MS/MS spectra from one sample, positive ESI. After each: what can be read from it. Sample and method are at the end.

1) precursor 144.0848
- major (above 40% of base peak): 91.0596 [C4H11S+ (C3H3N lost)]	115.0586 [C6H11S+ (CH3N lost)]	117.0624	144.0845 [C7H14NS+ (precursor)]
- moderate (10-40%): 116.0639	118.0695 [C5H12NS+ (C2H2 lost)]	142.0681
- minor (below 10%): 89.0431 [C4H9S+ (C3H5N lost)]	90.0505	128.0518
ID: Level 4: C7H14NS+. RT 99 s.

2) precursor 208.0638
- major (above 40% of base peak): 162.0589 [C6H12NO2S+ (CH2O2 lost)]
- moderate (10-40%): 116.0539 [C5H10NS+ (C2H4O4 lost)]	134.0643 [C5H12NOS+ (C2H2O3 lost)]	144.0486 [C6H10NOS+ (CH2O2 + H2O lost)]
- minor (below 10%): 92.0546	148.0435 [C5H10NO2S+ (C2H4O2 lost)]	163.0621
ID: Likely formula C7H13NO4S ([M+H]+, ion C7H14NO4S+). Confidence 0.83. RT 154 s.

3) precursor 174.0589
- major (above 40% of base peak): 128.0540 [C6H10NS+ (CH2O2 lost)]	146.0645 [C6H12NOS+ (CO lost)]
- moderate (10-40%): 91.0594 [C4H11S+ (C3HNO2 lost)]	104.0540 [C4H10NS+ (C3H2O2 lost)]	118.0694 [C5H12NS+ (C2O2 lost)]	129.0501	132.0487 [C5H10NOS+ (C2H2O lost)]
- minor (below 10%): 105.0482	117.0620	147.0677
ID: Tentative composition C7H12NO2S+. Confidence 0.51. RT 183 s.

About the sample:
Source: Mus musculus
Acquired on: impact
Preparation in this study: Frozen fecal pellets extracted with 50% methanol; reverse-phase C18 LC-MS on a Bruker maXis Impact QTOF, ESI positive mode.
Run details: extract: 50% methanol; method: LC-MS C18 positive ESI, maXis Impact; infection phase: post; latitude and longitude as deposited: 32.84 N, 117.26 W; health: healthy; treatment: uninfected control; time: day 24 post-infection; material: feces
Accession: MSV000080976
